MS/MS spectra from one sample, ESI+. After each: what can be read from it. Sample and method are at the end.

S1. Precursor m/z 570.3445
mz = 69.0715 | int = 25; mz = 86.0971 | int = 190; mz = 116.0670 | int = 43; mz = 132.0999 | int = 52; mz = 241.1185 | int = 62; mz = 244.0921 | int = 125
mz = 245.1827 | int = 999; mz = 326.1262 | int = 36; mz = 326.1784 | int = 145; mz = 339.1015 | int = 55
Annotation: No annotation. tR 6.1 min.

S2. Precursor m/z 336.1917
mz = 69.0710 | int = 56 | ion = C5H9+; mz = 77.0393 | int = 48 | ion = C6H5+; mz = 86.0967 | int = 450 | ion = C5H12N+; mz = 91.0566 | int = 35; mz = 93.0702 | int = 35; mz = 103.0496 | int = 41 | ion = C3H7N2O2+
mz = 120.0814 | int = 999 | ion = C8H10N+; mz = 128.0649 | int = 31; mz = 134.0618 | int = 31; mz = 151.0154 | int = 56; mz = 185.0735 | int = 37; mz = 190.1194 | int = 25
mz = 197.0882 | int = 51; mz = 206.0829 | int = 52 | ion = C11H12NO3+ (loss of C6H14N2O); mz = 223.1055 | int = 189; mz = 233.1654 | int = 234 | ion = C14H21N2O+ (loss of C3H5NO3); mz = 251.1196 | int = 43 | ion = C16H15N2O+ (loss of CH11NO3); mz = 261.1576 | int = 110
Annotation: Likely formula C17H25N3O4 ([M+H]+, ion C17H26N3O4+). Confidence 0.97. tR 6.1 min.
Chance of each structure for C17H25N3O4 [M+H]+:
Ile-Phe-Gly, CCC(C)C(N)C(=O)NC(Cc1ccccc1)C(=O)NCC(=O)O, p=0.48
not listed, p=0.52

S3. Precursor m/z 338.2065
mz = 70.0675 | int = 495; mz = 72.0819 | int = 50 | ion = C4H10N+; mz = 86.0964 | int = 72 | ion = C5H12N+; mz = 91.0554 | int = 28; mz = 98.0607 | int = 143 | ion = C5H8NO+; mz = 126.0551 | int = 154 | ion = C6H8NO2+
mz = 144.1016 | int = 654 | ion = C7H14NO2+ (loss of C10H14N2O2); mz = 167.1123 | int = 29; mz = 195.1072 | int = 88; mz = 236.0306 | int = 23; mz = 241.1568 | int = 999 | ion = C15H19N3+•; mz = 250.0696 | int = 35
mz = 262.1187 | int = 24
Annotation: Likely formula C17H27N3O4 ([M+H]+, ion C17H28N3O4+). Confidence 0.99. tR 6.1 min.
Chance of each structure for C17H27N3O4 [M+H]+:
CCOC(=O)C1CCCN1C(=O)C1CCCN1C(=O)C1CCCN1 (in silico), p=0.14
not listed, p=0.86

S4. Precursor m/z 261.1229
mz = 74.0623 | int = 270; mz = 86.0976 | int = 605 | ion = C5H12N+ (loss of C9H5NO3); mz = 130.0635 | int = 307; mz = 130.0874 | int = 349 | ion = C6H12NO2+ (loss of C8H5NO); mz = 143.0719 | int = 348; mz = 144.0797 | int = 732
mz = 148.0993 | int = 762 | ion = C9H12N2+•; mz = 153.0677 | int = 274; mz = 154.0642 | int = 704 | ion = C11H8N+ (loss of C3H9NO3); mz = 155.0740 | int = 628 | ion = C11H9N+•; mz = 156.0797 | int = 453; mz = 158.0960 | int = 278 | ion = C11H12N+ (loss of C3H5NO3)
mz = 160.0756 | int = 280 | ion = C10H10NO+ (loss of C4H7NO2); mz = 168.0798 | int = 266; mz = 170.0977 | int = 999 | ion = C12H12N+ (loss of C2H5NO3); mz = 184.0755 | int = 888 | ion = C12H10NO+ (loss of C2H7NO2); mz = 188.0707 | int = 322 | ion = C11H10NO2+ (loss of C3H7NO); mz = 226.0855 | int = 311 | ion = C14H12NO2+ (loss of H2O + NH3)
Annotation: Best formula C14H16N2O3 as [M+H]+; not identified further. tR 6.2 min.

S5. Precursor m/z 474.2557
mz = 70.0288 | int = 37; mz = 86.1007 | int = 263; mz = 141.1039 | int = 194; mz = 152.0578 | int = 54 | ion = C5H6N5O+; mz = 155.1189 | int = 122 | ion = C8H15N2O+; mz = 200.1420 | int = 999
mz = 228.1298 | int = 478 | ion = C5H18N5O5+; mz = 245.1883 | int = 102 | ion = C15H23N3+•; mz = 247.1304 | int = 137 | ion = C10H19N2O5+; mz = 284.0959 | int = 147; mz = 286.1500 | int = 148; mz = 294.1489 | int = 112
mz = 320.0683 | int = 78; mz = 341.2013 | int = 40 | ion = C12H29N4O7+ (loss of C8H7NO); mz = 341.2154 | int = 161; mz = 342.2023 | int = 161 | ion = C16H28N3O5+ (loss of C4H8N2O3); mz = 392.1591 | int = 86; mz = 456.1784 | int = 140
Annotation: Likely formula C20H35N5O8 ([M+H]+, ion C20H36N5O8+). Confidence 0.92. tR 6.2 min.

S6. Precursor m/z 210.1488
mz = 67.0525 | int = 46; mz = 71.0920 | int = 47; mz = 77.0373 | int = 110; mz = 79.0527 | int = 37; mz = 80.0497 | int = 205 | ion = C5H6N+ (loss of C7H14O2); mz = 86.0594 | int = 52 | ion = C4H8NO+ (loss of C8H12O)
mz = 92.0457 | int = 53; mz = 93.0578 | int = 81; mz = 94.0646 | int = 189 | ion = C6H8N+ (loss of C6H12O2); mz = 98.0597 | int = 41 | ion = C5H8NO+ (loss of C7H12O); mz = 120.0754 | int = 46; mz = 122.0601 | int = 999 | ion = C7H8NO+ (loss of C5H12O)
mz = 130.9976 | int = 48; mz = 136.0777 | int = 73; mz = 164.0675 | int = 89; mz = 192.1162 | int = 58; mz = 192.1381 | int = 777 | ion = C12H18NO+ (loss of H2O); mz = 194.0832 | int = 58
Annotation: Likely formula C12H19NO2 ([M+H]+, ion C12H20NO2+). Confidence 0.94. tR 6.2 min.

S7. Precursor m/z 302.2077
mz = 55.0573 | int = 172; mz = 72.0819 | int = 999 | ion = C4H10N+; mz = 86.0970 | int = 228 | ion = C5H12N+; mz = 132.1045 | int = 134; mz = 135.0333 | int = 30; mz = 142.0504 | int = 35
mz = 143.0813 | int = 23; mz = 143.1172 | int = 933 | ion = C7H15N2O+ (loss of C7H13NO3); mz = 157.1331 | int = 65 | ion = C8H17N2O+ (loss of C6H11NO3); mz = 167.0714 | int = 25; mz = 171.1133 | int = 224 | ion = C8H15N2O2+ (loss of C6H13NO2); mz = 198.0904 | int = 27
mz = 203.1395 | int = 111 | ion = C9H19N2O3+ (loss of C5H9NO); mz = 210.0866 | int = 38; mz = 241.1500 | int = 30; mz = 249.1186 | int = 41; mz = 266.1209 | int = 21; mz = 302.2040 | int = 23
Annotation: Likely formula C14H27N3O4 ([M+H]+, ion C14H28N3O4+). Confidence 0.97. tR 6.3 min.
Chance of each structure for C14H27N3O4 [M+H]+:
Ala-Val-Ile, CCC(C)C(NC(=O)C(NC(=O)C(C)N)C(C)C)C(=O)O, p=0.11
Ala-Val-Leu, CC(C)CC(NC(=O)C(NC(=O)C(C)N)C(C)C)C(=O)O, p=0.11
not listed, p=0.78

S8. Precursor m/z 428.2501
mz = 55.0572 | int = 42; mz = 70.0702 | int = 45; mz = 72.0823 | int = 269; mz = 87.0567 | int = 46; mz = 116.0700 | int = 80 | ion = C5H10NO2+; mz = 124.0734 | int = 26
mz = 127.0836 | int = 40; mz = 141.0976 | int = 40; mz = 152.0664 | int = 34; mz = 169.0990 | int = 262; mz = 180.0652 | int = 60 | ion = C9H10NO3+; mz = 186.1239 | int = 189 | ion = C8H16N3O2+
mz = 197.0944 | int = 240 | ion = C12H11N3+•; mz = 214.1175 | int = 999 | ion = C9H16N3O3+; mz = 215.1373 | int = 109; mz = 285.1076 | int = 37; mz = 285.1860 | int = 39; mz = 313.1797 | int = 286 | ion = C18H23N3O2+•
Annotation: Likely formula C19H33N5O6 ([M+H]+, ion C19H34N5O6+). Likely class: Carboxylic acids and derivatives. Confidence 0.99. tR 6.3 min.
Chance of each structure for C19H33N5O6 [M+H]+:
CC(C)C(N)C(=O)NC(CC(N)=O)C(=O)NC(C(=O)N1CCCC1C(=O)O)C(C)C (in silico), p=0.10
CC(C)C(NC(=O)C(N)CC(N)=O)C(=O)NC(C(=O)N1CCCC1C(=O)O)C(C)C (in silico), p=0.06
not listed, p=0.84

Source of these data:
Source given for the study: vinegar
Instrument: Agilent 5977B,  TripleTOF5600
Material: commercial vinegar
Title: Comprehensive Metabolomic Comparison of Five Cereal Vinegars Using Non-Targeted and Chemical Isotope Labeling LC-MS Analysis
